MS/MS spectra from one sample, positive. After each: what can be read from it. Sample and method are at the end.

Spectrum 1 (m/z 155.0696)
strong (>30%): 127.0752 [C7H11O2+ (loss of CO)] 113.9636 155.0699 [C8H11O3+ precursor] 109.1012 95.0858 81.0703 [C6H9+ (loss of C2H2O3)] 90.9480 72.9376 137.0955
medium (5-30%): 67.0548 [C5H7+ (loss of C3H4O3)] 109.0649 [C7H9O+ (loss of CH2O2)] 118.9426 93.0702 [C7H9+ (loss of CH2O3)] 97.0651 [C6H9O+ (loss of C2H2O2)] 109.0284 [C6H5O2+ (loss of C2H6O)] 98.9844 83.0860 [C6H11+ (loss of C2O3)] 137.0593 [C8H9O2+ (loss of H2O)] 95.0497 [C6H7O+ (loss of C2H4O2)] 85.0654 [C5H9O+ (loss of C3H2O2)] 91.0549 [C7H7+ (loss of CH2O2 + H2O)] 55.0549 [C4H7+] 71.0497 [C4H7O+ (loss of C4H4O2)] 111.0803 [C7H11O+ (loss of CO2)]
weak (<5%): 69.0704 [C5H9+ (loss of C3H2O3)]
Call: The ion is C8H11O3+. Observed at 284 s.

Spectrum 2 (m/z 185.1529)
strong (>30%): 93.0701 [C7H9+ (loss of C4H12O2)] 107.0856 [C8H11+ (loss of C3H10O2)] 167.1076 84.9601 121.1011 [C9H13+ (loss of C2H8O2)] 143.0632 117.9797 149.0960 97.0650 [C6H9O+ (loss of C5H12O)] 69.0705 [C5H9+] 99.9693 111.0807 [C7H11O+ (loss of C4H10O)] 95.0857 [C7H11+ (loss of C4H10O2)] 69.0454 139.0751 139.1115 [C9H15O+ (loss of C2H6O)] 153.0540 167.0702 83.0859 [C6H11+] 81.0703 [C6H9+] 109.0651
medium (5-30%): 111.0442 79.0547 [C6H7+] 149.1324 [C11H17+ (loss of 2 H2O)] 125.0962 [C8H13O+ (loss of C3H8O)] 75.0265 109.1013 [C8H13+ (loss of C3H8O2)] 121.0648 125.0600 123.1168 [C9H15+ (loss of C2H6O2)] 67.0547 [C5H7+] 139.0388 116.9718 55.0549 [C4H7+] 123.0805 [C8H11O+ (loss of C3H10O)] 167.1426 [C11H19O+ (loss of H2O)]
Call: Likely formula C11H20O2 ([M+H]+, ion C11H21O2+). Observed at 280 s.

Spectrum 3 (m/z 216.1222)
strong (>30%): 113.0597 [C6H9O2+] 104.0707 [C4H10NO2+] 87.0444 [C4H7O2+] 155.0697 [C8H11O3+ (loss of C2H7NO)] 173.0802 [C8H13O4+ (loss of C2H5N)] 69.0704 [C5H9+] 86.0603 [C4H8NO+]
medium (5-30%): 198.1118 [C10H16NO3+ (loss of H2O)] 111.1167 [C8H15+] 111.0440 [C6H7O2+] 67.0547 [C5H7+] 86.0969 [C5H12N+] 95.0495 [C6H7O+] 153.0910 [C9H13O2+ (loss of CH5NO2)] 181.0859 [C10H13O3+ (loss of H2O + NH3)] 143.1177 127.1117 [C8H15O+ (loss of C2H3NO3)] 83.0493 [C5H7O+] 109.1015 [C8H13+] 129.0697 180.1017 [C10H14NO2+ (loss of 2 H2O)] 112.0760 [C6H10NO+] 216.1231 [C10H18NO4+ precursor] 135.0803 [C9H11O+ (loss of CH7NO3)] 95.0858 [C7H11+] 101.0598 [C5H9O2+]
weak (<5%): 163.0753 [C10H11O2+ (loss of 2 H2O + NH3)] 71.0497 [C4H7O+] 89.0601 [C4H9O2+] 107.0856 [C8H11+] 93.0702 [C7H9+] 199.0965 [C10H15O4+ (loss of NH3)] 69.0340 [C4H5O+] 97.0652 [C6H9O+]
Call: The ion is C10H18NO4+. Observed at 277 s.

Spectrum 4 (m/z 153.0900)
strong (>30%): 107.0857 [C8H11+ (loss of CH2O2)] 93.0702 [C7H9+ (loss of C2H4O2)] 106.9921 78.9975 69.0341 [C4H5O+ (loss of C5H8O)] 109.1013 [C8H13+ (loss of CO2)] 135.1165 153.0906 [C9H13O2+ precursor] 97.0078 73.0653 [C4H9O+ (loss of C5H4O)] 135.9449 97.0649 [C6H9O+ (loss of C3H4O)] 111.0805 [C7H11O+ (loss of C2H2O)] 125.0596 [C7H9O2+ (loss of C2H4)] 111.0440 [C6H7O2+ (loss of C3H6)] 81.0703 [C6H9+ (loss of C3H4O2)] 125.0959 [C8H13O+ (loss of CO)]
medium (5-30%): 135.0801 [C9H11O+ (loss of H2O)] 79.0546 [C6H7+ (loss of C3H6O2)] 89.0601 95.0494 [C6H7O+ (loss of C3H6O)] 125.0024 95.0858 [C7H11+ (loss of C2H2O2)] 59.0498 [C3H7O+ (loss of C6H6O)] 109.0651 [C7H9O+ (loss of C2H4O)] 91.0548 [C7H7+ (loss of C2H6O2)] 111.0556 83.0496 [C5H7O+ (loss of C4H6O)] 67.0548 [C5H7+ (loss of C4H6O2)] 135.1015 69.0704 [C5H9+ (loss of C4H4O2)] 57.0340 [C3H5O+ (loss of C6H8O)] 55.9350 107.9501 99.0444 [C5H7O2+ (loss of C4H6)] 121.0285
Call: The ion is C9H13O2+. Observed at 280 s.

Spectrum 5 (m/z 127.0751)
strong (>30%): 81.0703 [C6H9+ (loss of CH2O2)] 109.1012 67.0548 [C5H7+ (loss of C2H4O2)] 109.0286 127.0751 [C7H11O2+ precursor] 81.0339 [C5H5O+ (loss of C2H6O)]
medium (5-30%): 85.0651 [C5H9O+ (loss of C2H2O)] 79.0546 [C6H7+ (loss of CH4O2)] 69.0340 [C4H5O+ (loss of C3H6O)] 109.0649 [C7H9O+ (loss of H2O)] 99.0032 71.0497 [C4H7O+ (loss of C3H4O)] 98.9845 99.0443 [C5H7O2+ (loss of C2H4)] 69.0704 [C5H9+ (loss of C2H2O2)] 97.0289 [C5H5O2+ (loss of C2H6)] 80.9931 82.0656 55.0548 [C4H7+ (loss of C3H4O2)] 99.0805 [C6H11O+ (loss of CO)] 83.0860 [C6H11+ (loss of CO2)] 83.0495 [C5H7O+ (loss of C2H4O)]
Call: The ion is C7H11O2+. Observed at 280 s.

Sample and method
The study covers: Bacteria, Fungi
Acquired on: Q Exactive Plus
Preparation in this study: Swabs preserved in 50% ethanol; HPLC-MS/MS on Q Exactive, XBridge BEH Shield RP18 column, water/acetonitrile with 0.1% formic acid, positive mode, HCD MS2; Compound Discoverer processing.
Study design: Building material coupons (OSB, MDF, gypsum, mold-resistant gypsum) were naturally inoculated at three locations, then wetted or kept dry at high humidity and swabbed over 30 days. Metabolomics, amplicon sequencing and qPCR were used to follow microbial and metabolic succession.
Material: building material coupon swab
Setting: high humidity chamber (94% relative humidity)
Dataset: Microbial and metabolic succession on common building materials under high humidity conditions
